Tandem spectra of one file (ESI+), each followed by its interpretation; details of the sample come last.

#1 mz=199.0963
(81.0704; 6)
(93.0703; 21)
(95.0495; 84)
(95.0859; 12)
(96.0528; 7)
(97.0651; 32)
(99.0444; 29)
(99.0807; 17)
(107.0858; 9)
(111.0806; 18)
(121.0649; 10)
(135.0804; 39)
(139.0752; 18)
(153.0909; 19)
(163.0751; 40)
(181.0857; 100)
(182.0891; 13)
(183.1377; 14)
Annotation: C10H15O4+; most likely C10H14O4 as [M+H]+. No structure assigned. It comes off at 1.9 min.
Annotated peaks: 81.0704 = C6H9+ loss of C4H6O4 | 93.0703 = C7H9+ loss of C3H6O4 | 95.0495 = C6H7O+ loss of C4H8O3 | 95.0859 = C7H11+ loss of C3H4O4 | 97.0651 = C6H9O+ loss of C4H6O3 | 99.0444 = C5H7O2+ loss of C5H8O2 | 99.0807 = C6H11O+ loss of C4H4O3 | 107.0858 = C8H11+ loss of C2H4O4 | 111.0806 = C7H11O+ loss of C3H4O3 | 121.0649 = C8H9O+ loss of C2H6O3 | 139.0752 = C8H11O2+ loss of C2H4O2 | 153.0909 = C9H13O2+ loss of CH2O2 | 163.0751 = C10H11O2+ loss of 2 H2O | 181.0857 = C10H13O3+ loss of H2O

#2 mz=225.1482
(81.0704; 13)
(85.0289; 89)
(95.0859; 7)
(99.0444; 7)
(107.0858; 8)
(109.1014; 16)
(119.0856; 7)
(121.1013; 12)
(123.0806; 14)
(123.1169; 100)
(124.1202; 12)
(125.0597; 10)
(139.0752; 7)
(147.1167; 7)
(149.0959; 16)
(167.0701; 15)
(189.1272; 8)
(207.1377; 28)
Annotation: Composition C13H21O3+; not identified further. It comes off at 1.9 min.
Annotated peaks: 81.0704 = C6H9+ loss of C7H12O3 | 85.0289 = C4H5O2+ loss of C9H16O | 95.0859 = C7H11+ loss of C6H10O3 | 99.0444 = C5H7O2+ loss of C8H14O | 107.0858 = C8H11+ loss of C5H10O3 | 109.1014 = C8H13+ loss of C5H8O3 | 119.0856 = C9H11+ loss of C4H10O3 | 123.1169 = C9H15+ loss of C4H6O3 | 125.0597 = C7H9O2+ loss of C6H12O | 139.0752 = C8H11O2+ loss of C5H10O | 147.1167 = C11H15+ loss of C2H6O3 | 167.0701 = C9H11O3+ loss of C4H10 | 189.1272 = C13H17O+ loss of 2 H2O | 207.1377 = C13H19O2+ loss of H2O

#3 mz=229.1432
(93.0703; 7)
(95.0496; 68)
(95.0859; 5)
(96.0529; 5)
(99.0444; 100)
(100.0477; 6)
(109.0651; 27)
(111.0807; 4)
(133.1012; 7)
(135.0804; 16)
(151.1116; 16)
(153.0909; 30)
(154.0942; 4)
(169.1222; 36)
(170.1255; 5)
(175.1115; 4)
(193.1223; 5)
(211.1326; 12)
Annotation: C12H21O4+; most likely C12H20O4 as [M+H]+. No structure assigned. It comes off at 1.9 min.
Annotated peaks: 93.0703 = C7H9+ loss of C5H12O4 | 95.0496 = C6H7O+ loss of C6H14O3 | 95.0859 = C7H11+ loss of C5H10O4 | 99.0444 = C5H7O2+ loss of C7H14O2 | 109.0651 = C7H9O+ loss of C5H12O3 | 111.0807 = C7H11O+ loss of C5H10O3 | 133.1012 = C10H13+ loss of C2H8O4 | 151.1116 = C10H15O+ loss of C2H6O3 | 153.0909 = C9H13O2+ loss of C3H8O2 | 169.1222 = C10H17O2+ loss of C2H4O2 | 175.1115 = C12H15O+ loss of 3 H2O | 193.1223 = C12H17O2+ loss of 2 H2O | 211.1326 = C12H19O3+ loss of H2O

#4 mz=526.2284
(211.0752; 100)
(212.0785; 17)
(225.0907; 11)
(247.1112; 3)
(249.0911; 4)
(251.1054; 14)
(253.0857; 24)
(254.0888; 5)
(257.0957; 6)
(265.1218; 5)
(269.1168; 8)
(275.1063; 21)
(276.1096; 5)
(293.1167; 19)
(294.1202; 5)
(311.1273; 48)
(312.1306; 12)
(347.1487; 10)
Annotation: C25H36NO11+; most likely C25H32O11 as [M+NH4]+. No structure assigned. It comes off at 2.0 min.
Annotated peaks: 211.0752 = C14H11O2+ | 225.0907 = C15H13O2+ | 253.0857 = C16H13O3+ | 257.0957 = C19H13O+ | 265.1218 = C18H17O2+ | 269.1168 = C17H17O3+ | 275.1063 = C19H15O2+ | 347.1487 = C19H23O6+ loss of C6H13NO5

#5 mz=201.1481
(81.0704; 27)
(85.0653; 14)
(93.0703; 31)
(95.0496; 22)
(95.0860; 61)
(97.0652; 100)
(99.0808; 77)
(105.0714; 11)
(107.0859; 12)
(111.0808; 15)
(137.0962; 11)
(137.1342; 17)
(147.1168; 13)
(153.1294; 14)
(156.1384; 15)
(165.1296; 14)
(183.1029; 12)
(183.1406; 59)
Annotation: C11H21O3+; most likely C11H20O3 as [M+H]+. No structure assigned. It comes off at 2.0 min.
Annotated peaks: 81.0704 = C6H9+ loss of C5H12O3 | 85.0653 = C5H9O+ loss of C6H12O2 | 93.0703 = C7H9+ loss of C4H12O3 | 95.0496 = C6H7O+ loss of C5H14O2 | 95.0860 = C7H11+ loss of C4H10O3 | 97.0652 = C6H9O+ loss of C5H12O2 | 99.0808 = C6H11O+ loss of C5H10O2 | 107.0859 = C8H11+ loss of C3H10O3 | 111.0808 = C7H11O+ loss of C4H10O2 | 137.0962 = C9H13O+ loss of C2H8O2 | 147.1168 = C11H15+ loss of 3 H2O

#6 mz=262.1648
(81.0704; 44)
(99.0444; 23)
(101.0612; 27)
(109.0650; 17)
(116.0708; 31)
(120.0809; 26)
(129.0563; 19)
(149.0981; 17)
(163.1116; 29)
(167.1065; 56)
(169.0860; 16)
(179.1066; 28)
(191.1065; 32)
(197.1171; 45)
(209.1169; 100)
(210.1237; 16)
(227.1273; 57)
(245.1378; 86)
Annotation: Composition C12H24NO5+; not identified further. It comes off at 2.0 min.
Annotated peaks: 81.0704 = C6H9+ loss of C6H15NO5 | 99.0444 = C5H7O2+ loss of C7H17NO3 | 109.0650 = C7H9O+ loss of C5H15NO4 | 163.1116 = C11H15O+ loss of CH9NO4 | 167.1065 = C10H15O2+ loss of C2H9NO3 | 169.0860 = C9H13O3+ loss of C3H11NO2 | 179.1066 = C11H15O2+ loss of CH9NO3 | 191.1065 = C12H15O2+ loss of H9NO3 | 197.1171 = C11H17O3+ loss of CH7NO2 | 209.1169 = C12H17O3+ loss of 2 H2O + NH3 | 227.1273 = C12H19O4+ loss of H2O + NH3 | 245.1378 = C12H21O5+ loss of NH3

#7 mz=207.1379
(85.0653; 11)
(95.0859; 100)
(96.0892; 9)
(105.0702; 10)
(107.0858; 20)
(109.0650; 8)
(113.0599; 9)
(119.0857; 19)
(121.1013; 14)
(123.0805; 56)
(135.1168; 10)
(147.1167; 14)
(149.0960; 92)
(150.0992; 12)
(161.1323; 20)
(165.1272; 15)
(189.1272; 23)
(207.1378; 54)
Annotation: Composition C13H19O2+; not identified further. It comes off at 2.0 min.
Annotated peaks: 85.0653 = C5H9O+ loss of C8H10O | 95.0859 = C7H11+ loss of C6H8O2 | 105.0702 = C8H9+ loss of C5H10O2 | 107.0858 = C8H11+ loss of C5H8O2 | 109.0650 = C7H9O+ loss of C6H10O | 113.0599 = C6H9O2+ loss of C7H10 | 119.0857 = C9H11+ loss of C4H8O2 | 135.1168 = C10H15+ loss of C3H4O2 | 147.1167 = C11H15+ loss of C2H4O2 | 161.1323 = C12H17+ loss of CH2O2 | 165.1272 = C11H17O+ loss of C2H2O | 189.1272 = C13H17O+ loss of H2O | 207.1378 = precursor

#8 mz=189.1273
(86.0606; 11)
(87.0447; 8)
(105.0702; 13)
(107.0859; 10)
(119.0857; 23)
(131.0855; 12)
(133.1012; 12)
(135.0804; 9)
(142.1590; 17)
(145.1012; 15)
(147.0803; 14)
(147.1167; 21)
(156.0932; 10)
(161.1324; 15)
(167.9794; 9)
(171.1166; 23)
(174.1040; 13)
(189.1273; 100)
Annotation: Composition C13H17O+; not identified further. It comes off at 2.0 min.
Annotated peaks: 105.0702 = C8H9+ loss of C5H8O | 107.0859 = C8H11+ loss of C5H6O | 119.0857 = C9H11+ loss of C4H6O | 131.0855 = C10H11+ loss of C3H6O | 133.1012 = C10H13+ loss of C3H4O | 145.1012 = C11H13+ loss of C2H4O | 147.0803 = C10H11O+ loss of C3H6 | 147.1167 = C11H15+ loss of C2H2O | 156.0932 = C12H12+• | 161.1324 = C12H17+ loss of CO | 171.1166 = C13H15+ loss of H2O | 174.1040 = C12H14O+• | 189.1273 = precursor

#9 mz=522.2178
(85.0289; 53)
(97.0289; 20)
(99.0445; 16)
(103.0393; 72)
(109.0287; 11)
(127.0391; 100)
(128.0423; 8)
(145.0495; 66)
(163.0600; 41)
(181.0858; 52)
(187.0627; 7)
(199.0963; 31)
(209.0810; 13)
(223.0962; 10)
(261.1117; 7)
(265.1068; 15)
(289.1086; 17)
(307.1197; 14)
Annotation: C22H36NO13+; most likely C22H32O13 as [M+NH4]+. No structure assigned. It comes off at 2.0 min.
Annotated peaks: 85.0289 = C4H5O2+ | 97.0289 = C5H5O2+ | 99.0445 = C5H7O2+ | 103.0393 = C4H7O3+ | 109.0287 = C6H5O2+ | 127.0391 = C6H7O3+ | 145.0495 = C6H9O4+ | 163.0600 = C6H11O5+ | 181.0858 = C10H13O3+ | 199.0963 = C10H15O4+ | 209.0810 = C11H13O4+ | 223.0962 = C12H15O4+ | 261.1117 = C15H17O4+ | 265.1068 = C14H17O5+

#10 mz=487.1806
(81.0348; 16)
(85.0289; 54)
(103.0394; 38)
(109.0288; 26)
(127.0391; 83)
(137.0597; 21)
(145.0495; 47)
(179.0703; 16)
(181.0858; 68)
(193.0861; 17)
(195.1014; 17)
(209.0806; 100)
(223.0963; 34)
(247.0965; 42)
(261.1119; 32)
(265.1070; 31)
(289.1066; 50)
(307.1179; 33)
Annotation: Composition C22H31O12+; not identified further. It comes off at 2.0 min.
Annotated peaks: 85.0289 = C4H5O2+ | 103.0394 = C4H7O3+ | 109.0288 = C6H5O2+ | 127.0391 = C6H7O3+ | 137.0597 = C8H9O2+ | 145.0495 = C6H9O4+ | 179.0703 = C10H11O3+ | 181.0858 = C10H13O3+ | 193.0861 = C11H13O3+ | 195.1014 = C11H15O3+ | 209.0806 = C11H13O4+ | 223.0963 = C12H15O4+ | 247.0965 = C14H15O4+ | 261.1119 = C15H17O4+ | 265.1070 = C14H17O5+ | 289.1066 = C16H17O5+ loss of C6H14O7 | 307.1179 = C16H19O6+ loss of C6H12O6

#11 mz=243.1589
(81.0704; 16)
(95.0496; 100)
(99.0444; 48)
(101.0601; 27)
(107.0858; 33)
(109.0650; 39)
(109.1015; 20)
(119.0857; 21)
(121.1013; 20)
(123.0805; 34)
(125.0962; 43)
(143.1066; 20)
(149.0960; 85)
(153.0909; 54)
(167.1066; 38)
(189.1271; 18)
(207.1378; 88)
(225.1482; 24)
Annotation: C13H23O4+; most likely C13H22O4 as [M+H]+. No structure assigned. It comes off at 2.1 min.
Annotated peaks: 81.0704 = C6H9+ loss of C7H14O4 | 95.0496 = C6H7O+ loss of C7H16O3 | 99.0444 = C5H7O2+ loss of C8H16O2 | 101.0601 = C5H9O2+ loss of C8H14O2 | 107.0858 = C8H11+ loss of C5H12O4 | 109.0650 = C7H9O+ loss of C6H14O3 | 109.1015 = C8H13+ loss of C5H10O4 | 119.0857 = C9H11+ loss of C4H12O4 | 143.1066 = C8H15O2+ loss of C5H8O2 | 153.0909 = C9H13O2+ loss of C4H10O2 | 167.1066 = C10H15O2+ loss of C3H8O2 | 189.1271 = C13H17O+ loss of 3 H2O | 207.1378 = C13H19O2+ loss of 2 H2O | 225.1482 = C13H21O3+ loss of H2O

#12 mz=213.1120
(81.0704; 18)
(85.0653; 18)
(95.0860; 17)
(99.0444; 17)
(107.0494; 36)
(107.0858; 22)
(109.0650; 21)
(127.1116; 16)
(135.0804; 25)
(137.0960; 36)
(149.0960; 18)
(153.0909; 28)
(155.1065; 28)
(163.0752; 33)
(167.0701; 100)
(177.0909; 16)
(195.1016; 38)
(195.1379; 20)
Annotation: Composition C11H17O4+; not identified further. Likely class: Phenols. It comes off at 2.1 min.
Annotated peaks: 81.0704 = C6H9+ loss of C5H8O4 | 85.0653 = C5H9O+ loss of C6H8O3 | 95.0860 = C7H11+ loss of C4H6O4 | 99.0444 = C5H7O2+ loss of C6H10O2 | 107.0494 = C7H7O+ loss of C4H10O3 | 107.0858 = C8H11+ loss of C3H6O4 | 109.0650 = C7H9O+ loss of C4H8O3 | 127.1116 = C8H15O+ loss of C3H2O3 | 137.0960 = C9H13O+ loss of C2H4O3 | 153.0909 = C9H13O2+ loss of C2H4O2 | 155.1065 = C9H15O2+ loss of C2H2O2 | 163.0752 = C10H11O2+ loss of CH6O2 | 167.0701 = C9H11O3+ loss of C2H6O | 177.0909 = C11H13O2+ loss of 2 H2O | 195.1016 = C11H15O3+ loss of H2O

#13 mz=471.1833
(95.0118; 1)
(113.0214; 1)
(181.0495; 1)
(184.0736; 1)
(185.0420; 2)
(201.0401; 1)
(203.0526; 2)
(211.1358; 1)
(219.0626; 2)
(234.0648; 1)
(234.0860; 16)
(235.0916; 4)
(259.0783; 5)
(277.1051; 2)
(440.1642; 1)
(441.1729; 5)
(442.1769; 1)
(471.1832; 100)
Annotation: C20H32NaO11+; most likely C20H32O11 as [M+Na]+. No structure assigned. It comes off at 2.1 min.
Annotated peaks: 95.0118 = C5H3O2+ | 113.0214 = C3H6NaO3+ | 181.0495 = C9H9O4+ | 185.0420 = C6H10NaO5+ | 201.0401 = C8H9O6+ | 203.0526 = C6H12NaO6+ | 219.0626 = C10H12NaO4+ | 234.0860 = C11H15NaO4+• | 259.0783 = C9H16NaO7+ | 277.1051 = C13H18NaO5+ loss of C7H14O6 | 441.1729 = C19H30NaO10+ loss of CH2O | 471.1832 = precursor
Ranked candidates for C20H32O11 [M+Na]+: COc1cc(CCCO)cc(OC)c1OC(CO)COC1OC(CO)C(O)C(O)C1O (in silico) (19%) | COc1cc(OC(CO)COC2OC(CO)C(O)C(O)C2O)c(OC)cc1CCCO (13%) | something else (68%)

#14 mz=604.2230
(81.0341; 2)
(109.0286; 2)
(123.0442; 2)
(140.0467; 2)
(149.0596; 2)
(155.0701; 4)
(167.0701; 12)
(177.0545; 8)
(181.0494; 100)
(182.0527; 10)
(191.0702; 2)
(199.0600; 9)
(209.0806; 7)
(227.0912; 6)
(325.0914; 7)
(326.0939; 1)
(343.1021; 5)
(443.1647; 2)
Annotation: C26H38NO15+; most likely C26H34O15 as [M+NH4]+. No structure assigned. It comes off at 2.1 min.
Annotated peaks: 167.0701 = C9H11O3+ | 177.0545 = C10H9O3+ | 181.0494 = C9H9O4+ | 199.0600 = C9H11O5+ | 209.0806 = C11H13O4+ | 227.0912 = C11H15O5+ | 325.0914 = C15H17O8+ | 343.1021 = C15H19O9+
Ranked candidates for C26H34O15 [M+NH4]+: COc1cc(C(=O)OCC2OC(OC(CO)C(O)c3cc(OC)c(O)c(OC)c3)C(O)C(O)C2O)cc(OC)c1O (45%) | COc1cc(C(=O)OCC2OC(Oc3c(OC)cc(C(O)C(O)CO)cc3OC)C(O)C(O)C2O)cc(OC)c1O (in silico) (10%) | something else (45%)

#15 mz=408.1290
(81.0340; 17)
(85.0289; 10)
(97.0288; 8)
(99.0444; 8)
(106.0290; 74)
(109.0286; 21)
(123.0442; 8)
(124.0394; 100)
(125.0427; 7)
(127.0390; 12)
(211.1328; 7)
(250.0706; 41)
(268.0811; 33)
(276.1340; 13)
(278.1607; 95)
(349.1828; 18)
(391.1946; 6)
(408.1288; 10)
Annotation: C19H22NO9+; most likely C19H21NO9 as [M+H]+. No structure assigned. It comes off at 2.1 min.
Annotated peaks: 81.0340 = C5H5O+ | 85.0289 = C4H5O2+ | 97.0288 = C5H5O2+ | 99.0444 = C5H7O2+ | 106.0290 = C6H4NO+ | 109.0286 = C6H5O2+ | 123.0442 = C7H7O2+ | 124.0394 = C6H6NO2+ | 127.0390 = C6H7O3+ | 250.0706 = C12H12NO5+ loss of C7H10O4 | 268.0811 = C12H14NO6+ loss of C7H8O3 | 408.1288 = precursor
Ranked candidates for C19H21NO9 [M+H]+: COc1cc(O)ccc1OC1OC(COC(=O)c2cccnc2)C(O)C(O)C1O (in silico) (7%) | COc1cc(OC2OC(COC(=O)c3cccnc3)C(O)C(O)C2O)ccc1O (in silico) (3%) | something else (90%)

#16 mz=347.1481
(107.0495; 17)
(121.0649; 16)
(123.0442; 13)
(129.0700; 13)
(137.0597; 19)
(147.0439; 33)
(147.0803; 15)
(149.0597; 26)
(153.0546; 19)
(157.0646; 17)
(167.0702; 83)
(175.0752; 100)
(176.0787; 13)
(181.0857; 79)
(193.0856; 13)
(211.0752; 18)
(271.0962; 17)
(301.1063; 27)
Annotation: Composition C19H23O6+; not identified further. It comes off at 2.1 min.
Annotated peaks: 107.0495 = C7H7O+ | 121.0649 = C8H9O+ | 123.0442 = C7H7O2+ | 129.0700 = C10H9+ | 137.0597 = C8H9O2+ | 147.0439 = C9H7O2+ | 147.0803 = C10H11O+ | 149.0597 = C9H9O2+ loss of C10H14O4 | 153.0546 = C8H9O3+ loss of C11H14O3 | 157.0646 = C11H9O+ loss of C8H14O5 | 167.0702 = C9H11O3+ loss of C10H12O3 | 175.0752 = C11H11O2+ loss of C8H12O4 | 181.0857 = C10H13O3+ loss of C9H10O3 | 193.0856 = C11H13O3+ loss of C8H10O3 | 211.0752 = C14H11O2+ loss of C5H12O4 | 271.0962 = C16H15O4+ loss of C3H8O2 | 301.1063 = C17H17O5+ loss of C2H6O

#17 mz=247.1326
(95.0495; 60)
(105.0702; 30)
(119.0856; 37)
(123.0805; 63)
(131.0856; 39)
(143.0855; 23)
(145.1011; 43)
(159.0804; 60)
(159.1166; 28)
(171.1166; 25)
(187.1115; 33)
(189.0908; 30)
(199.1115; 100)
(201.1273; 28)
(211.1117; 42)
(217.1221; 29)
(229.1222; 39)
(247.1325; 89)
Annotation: Composition C15H19O3+; not identified further. It comes off at 2.1 min.
Annotated peaks: 95.0495 = C6H7O+ loss of C9H12O2 | 105.0702 = C8H9+ loss of C7H10O3 | 119.0856 = C9H11+ loss of C6H8O3 | 131.0856 = C10H11+ loss of C5H8O3 | 143.0855 = C11H11+ loss of C4H8O3 | 145.1011 = C11H13+ loss of C4H6O3 | 159.0804 = C11H11O+ loss of C4H8O2 | 159.1166 = C12H15+ loss of C3H4O3 | 171.1166 = C13H15+ loss of C2H4O3 | 187.1115 = C13H15O+ loss of C2H4O2 | 189.0908 = C12H13O2+ loss of C3H6O | 199.1115 = C14H15O+ loss of CH4O2 | 201.1273 = C14H17O+ loss of CH2O2 | 211.1117 = C15H15O+ loss of 2 H2O | 217.1221 = C14H17O2+ loss of CH2O | 229.1222 = C15H17O2+ loss of H2O | 247.1325 = precursor

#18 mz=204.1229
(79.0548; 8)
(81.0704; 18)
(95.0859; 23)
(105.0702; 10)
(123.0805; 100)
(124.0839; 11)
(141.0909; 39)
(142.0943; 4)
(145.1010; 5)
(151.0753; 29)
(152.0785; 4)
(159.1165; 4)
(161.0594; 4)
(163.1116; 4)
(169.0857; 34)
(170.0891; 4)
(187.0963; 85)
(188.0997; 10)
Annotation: Composition C9H18NO4+; not identified further. It comes off at 2.1 min.
Annotated peaks: 79.0548 = C6H7+ loss of C3H11NO4 | 81.0704 = C6H9+ loss of C3H9NO4 | 95.0859 = C7H11+ loss of C2H7NO4 | 105.0702 = C8H9+ loss of CH9NO4 | 141.0909 = C8H13O2+ loss of CH5NO2 | 151.0753 = C9H11O2+ loss of 2 H2O + NH3 | 169.0857 = C9H13O3+ loss of H2O + NH3 | 187.0963 = C9H15O4+ loss of NH3

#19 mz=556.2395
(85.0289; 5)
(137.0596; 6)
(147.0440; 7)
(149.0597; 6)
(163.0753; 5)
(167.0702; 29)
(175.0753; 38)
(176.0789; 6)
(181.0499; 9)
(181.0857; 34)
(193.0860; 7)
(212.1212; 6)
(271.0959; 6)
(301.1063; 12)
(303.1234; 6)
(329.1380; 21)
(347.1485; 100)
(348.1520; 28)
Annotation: C26H38NO12+; most likely C26H34O12 as [M+NH4]+. No structure assigned. Likely class: 2-arylbenzofuran flavonoids. It comes off at 2.1 min.
Annotated peaks: 85.0289 = C4H5O2+ | 137.0596 = C8H9O2+ | 147.0440 = C9H7O2+ | 149.0597 = C9H9O2+ | 163.0753 = C10H11O2+ | 167.0702 = C9H11O3+ | 175.0753 = C11H11O2+ | 181.0499 = C9H9O4+ | 181.0857 = C10H13O3+ | 193.0860 = C11H13O3+ | 271.0959 = C16H15O4+ | 301.1063 = C17H17O5+ | 303.1234 = C17H19O5+ | 329.1380 = C19H21O5+ | 347.1485 = C19H23O6+

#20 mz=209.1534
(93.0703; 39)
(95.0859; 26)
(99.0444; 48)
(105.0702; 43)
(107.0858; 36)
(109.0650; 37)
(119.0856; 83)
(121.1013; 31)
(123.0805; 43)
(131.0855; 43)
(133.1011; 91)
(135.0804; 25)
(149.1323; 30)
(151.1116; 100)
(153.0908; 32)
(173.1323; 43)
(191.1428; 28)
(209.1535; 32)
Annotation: Composition C13H21O2+; not identified further. It comes off at 2.1 min.
Annotated peaks: 93.0703 = C7H9+ loss of C6H12O2 | 95.0859 = C7H11+ loss of C6H10O2 | 99.0444 = C5H7O2+ loss of C8H14 | 105.0702 = C8H9+ loss of C5H12O2 | 107.0858 = C8H11+ loss of C5H10O2 | 109.0650 = C7H9O+ loss of C6H12O | 119.0856 = C9H11+ loss of C4H10O2 | 131.0855 = C10H11+ loss of C3H10O2 | 133.1011 = C10H13+ loss of C3H8O2 | 149.1323 = C11H17+ loss of C2H4O2 | 151.1116 = C10H15O+ loss of C3H6O | 153.0908 = C9H13O2+ loss of C4H8 | 173.1323 = C13H17+ loss of 2 H2O | 191.1428 = C13H19O+ loss of H2O | 209.1535 = precursor

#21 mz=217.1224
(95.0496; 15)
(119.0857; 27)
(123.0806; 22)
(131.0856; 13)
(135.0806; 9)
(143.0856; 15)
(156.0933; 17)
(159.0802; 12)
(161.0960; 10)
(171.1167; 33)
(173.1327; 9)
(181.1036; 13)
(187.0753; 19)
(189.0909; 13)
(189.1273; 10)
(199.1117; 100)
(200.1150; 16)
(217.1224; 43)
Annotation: Composition C14H17O2+; not identified further. It comes off at 2.1 min.
Annotated peaks: 95.0496 = C6H7O+ loss of C8H10O | 119.0857 = C9H11+ loss of C5H6O2 | 131.0856 = C10H11+ loss of C4H6O2 | 143.0856 = C11H11+ loss of C3H6O2 | 156.0933 = C12H12+• | 159.0802 = C11H11O+ loss of C3H6O | 161.0960 = C11H13O+ loss of C3H4O | 171.1167 = C13H15+ loss of CH2O2 | 173.1327 = C13H17+ loss of CO2 | 187.0753 = C12H11O2+ loss of C2H6 | 189.0909 = C12H13O2+ loss of C2H4 | 189.1273 = C13H17O+ loss of CO | 199.1117 = C14H15O+ loss of H2O | 217.1224 = precursor

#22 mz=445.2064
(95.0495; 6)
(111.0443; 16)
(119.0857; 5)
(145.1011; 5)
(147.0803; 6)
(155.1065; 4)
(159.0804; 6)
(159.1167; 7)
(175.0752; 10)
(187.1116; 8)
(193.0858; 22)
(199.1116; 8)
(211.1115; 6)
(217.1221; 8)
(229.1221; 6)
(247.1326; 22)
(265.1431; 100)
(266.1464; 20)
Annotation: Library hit: CC(C=CC1(O)C2(C)COC1(C)CC(OC1OC(CO)C(O)C(O)C1O)C2)=CC(=O)O; C21H32O10; [M+H]+. Regioisomers cannot be ruled out by MS2. It comes off at 2.2 min.
Annotated peaks: 95.0495 = C6H7O+ | 111.0443 = C6H7O2+ | 119.0857 = C9H11+ | 145.1011 = C11H13+ | 147.0803 = C10H11O+ | 159.0804 = C11H11O+ | 159.1167 = C12H15+ | 175.0752 = C11H11O2+ | 187.1116 = C13H15O+ | 193.0858 = C11H13O3+ | 199.1116 = C14H15O+ | 211.1115 = C15H15O+ | 217.1221 = C14H17O2+ | 229.1221 = C15H17O2+ | 247.1326 = C15H19O3+ loss of C6H14O7 | 265.1431 = C15H21O4+ loss of C6H12O6

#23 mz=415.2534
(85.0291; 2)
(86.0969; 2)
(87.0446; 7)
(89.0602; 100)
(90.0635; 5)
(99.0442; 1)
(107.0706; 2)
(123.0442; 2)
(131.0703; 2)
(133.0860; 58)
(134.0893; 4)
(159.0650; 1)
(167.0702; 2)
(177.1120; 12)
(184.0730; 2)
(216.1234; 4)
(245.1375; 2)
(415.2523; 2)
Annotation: [M+H]+ of C18H38O10. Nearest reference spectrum Nonaethylene glycol, OCCOCCOCCOCCOCCOCCOCCOCCOCCO; the fit is partial, so an isomer is as likely. It comes off at 2.2 min.
Annotated peaks: 87.0446 = C4H7O2+ | 89.0602 = C4H9O2+ | 107.0706 = C4H11O3+ | 131.0703 = C6H11O3+ | 133.0860 = C6H13O3+ | 177.1120 = C8H17O4+ | 415.2523 = precursor

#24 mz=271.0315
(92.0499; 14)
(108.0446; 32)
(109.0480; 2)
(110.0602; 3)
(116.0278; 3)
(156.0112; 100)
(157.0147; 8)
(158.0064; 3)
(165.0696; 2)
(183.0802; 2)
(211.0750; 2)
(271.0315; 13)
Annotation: C9H10N4O2S2, seen as [M+H]+. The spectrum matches sulfamethizole, Cc1nnc(NS(=O)(=O)c2ccc(N)cc2)s1 (MSI level 2). It comes off at 2.2 min.
Annotated peaks: 92.0499 = C6H6N+ loss of C3H5N3O2S2 | 108.0446 = C6H6NO+ loss of C3H5N3OS2 | 116.0278 = C3H6N3S+ loss of C6H5NO2S | 156.0112 = C6H6NO2S+ loss of C3H5N3S | 271.0315 = precursor

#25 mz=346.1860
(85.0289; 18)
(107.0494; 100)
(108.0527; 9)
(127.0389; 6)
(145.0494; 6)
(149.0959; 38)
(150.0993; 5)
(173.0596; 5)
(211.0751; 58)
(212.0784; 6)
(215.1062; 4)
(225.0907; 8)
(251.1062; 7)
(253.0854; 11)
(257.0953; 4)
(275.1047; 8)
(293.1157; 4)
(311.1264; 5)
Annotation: C16H28NO7+; most likely C16H24O7 as [M+NH4]+. No structure assigned. It comes off at 2.2 min.
Annotated peaks: 85.0289 = C4H5O2+ | 107.0494 = C7H7O+ | 127.0389 = C6H7O3+ | 145.0494 = C6H9O4+ | 173.0596 = C11H9O2+ loss of C5H19NO5 | 215.1062 = C14H15O2+ loss of C2H13NO5
Ranked candidates for C16H24O7 [M+NH4]+: Rhododendrin, CC(CCc1ccc(O)cc1)OC1OC(CO)C(O)C(O)C1O (46%) | CC(O)CCc1ccc(OC2OC(CO)C(O)C(O)C2O)cc1 (17%) | something else (37%)

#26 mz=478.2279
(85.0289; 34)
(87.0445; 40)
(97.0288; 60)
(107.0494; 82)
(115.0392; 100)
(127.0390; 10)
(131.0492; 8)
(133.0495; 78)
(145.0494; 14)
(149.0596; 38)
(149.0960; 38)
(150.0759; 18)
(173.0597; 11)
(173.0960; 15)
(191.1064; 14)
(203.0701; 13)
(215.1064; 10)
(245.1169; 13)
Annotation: Level 2: C21H32O11 | [M+NH4]+ | CC(CCc1ccc(O)cc1)OC1OC(COC2OCC(O)(CO)C2O)C(O)C(O)C1O Regioisomers cannot be ruled out by MS2. It comes off at 2.2 min.
Annotated peaks: 85.0289 = C4H5O2+ | 87.0445 = C4H7O2+ | 97.0288 = C5H5O2+ | 107.0494 = C7H7O+ | 115.0392 = C5H7O3+ | 127.0390 = C6H7O3+ | 131.0492 = C9H7O+ | 133.0495 = C5H9O4+ | 145.0494 = C6H9O4+ | 149.0596 = C9H9O2+ | 150.0759 = C5H12NO4+ | 173.0597 = C11H9O2+ | 173.0960 = C12H13O+ | 191.1064 = C12H15O2+ | 203.0701 = C12H11O3+ | 215.1064 = C14H15O2+ | 245.1169 = C15H17O3+

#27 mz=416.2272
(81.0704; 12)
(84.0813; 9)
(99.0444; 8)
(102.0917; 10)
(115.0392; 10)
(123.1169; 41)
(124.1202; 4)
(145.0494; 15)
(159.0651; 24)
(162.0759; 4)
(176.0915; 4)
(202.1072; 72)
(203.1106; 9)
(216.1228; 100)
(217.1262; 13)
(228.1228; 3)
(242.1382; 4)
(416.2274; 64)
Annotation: C20H34NO8+; most likely C20H33NO8 as [M+H]+. No structure assigned. It comes off at 2.2 min.
Annotated peaks: 81.0704 = C6H9+ | 84.0813 = C5H10N+ | 99.0444 = C5H7O2+ | 102.0917 = C5H12NO+ | 115.0392 = C5H7O3+ | 123.1169 = C9H15+ | 145.0494 = C6H9O4+ | 159.0651 = C7H11O4+ | 176.0915 = C7H14NO4+ | 202.1072 = C9H16NO4+ | 216.1228 = C10H18NO4+ | 242.1382 = C12H20NO4+ loss of C8H14O4 | 416.2274 = precursor

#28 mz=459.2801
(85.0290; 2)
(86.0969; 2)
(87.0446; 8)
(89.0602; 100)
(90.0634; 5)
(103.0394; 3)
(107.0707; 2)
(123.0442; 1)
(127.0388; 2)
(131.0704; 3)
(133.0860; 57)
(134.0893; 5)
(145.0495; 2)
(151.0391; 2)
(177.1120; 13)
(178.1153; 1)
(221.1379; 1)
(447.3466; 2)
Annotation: [M+H]+ of C20H42O11: decaethylene glycol, OCCOCCOCCOCCOCCOCCOCCOCCOCCOCCO. Likely class: Organooxygen compounds. It comes off at 2.3 min.
Annotated peaks: 87.0446 = C4H7O2+ | 89.0602 = C4H9O2+ | 133.0860 = C6H13O3+ | 177.1120 = C8H17O4+
Ranked candidates for C20H42O11 [M+H]+: decaethylene glycol, OCCOCCOCCOCCOCCOCCOCCOCCOCCOCCO (90%) | something else (10%)

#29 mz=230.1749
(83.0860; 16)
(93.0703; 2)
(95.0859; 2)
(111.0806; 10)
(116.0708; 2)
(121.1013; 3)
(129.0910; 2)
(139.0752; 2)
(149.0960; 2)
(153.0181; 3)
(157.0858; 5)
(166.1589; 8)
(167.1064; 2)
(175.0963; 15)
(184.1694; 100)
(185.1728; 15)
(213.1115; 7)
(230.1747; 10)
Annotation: C12H24NO3+; most likely C12H23NO3 as [M+H]+. No structure assigned. It comes off at 2.3 min.
Annotated peaks: 83.0860 = C6H11+ loss of C6H13NO3 | 111.0806 = C7H11O+ loss of C5H13NO2 | 157.0858 = C8H13O3+ loss of C4H11N | 166.1589 = C11H20N+ loss of CH2O2 + H2O | 184.1694 = C11H22NO+ loss of CH2O2 | 230.1747 = precursor

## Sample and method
Source given for the study: Bike
Acquired on: Q Exactive
Preparation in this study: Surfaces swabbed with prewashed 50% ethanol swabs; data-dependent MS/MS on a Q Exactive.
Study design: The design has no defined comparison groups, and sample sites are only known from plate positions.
Sample metadata: extract: 50% ethanol swab; material: swab of bike, helmet or lock surface; setting: bike and helmet surfaces
Title: Wide MS Course Human Habitat Group 1
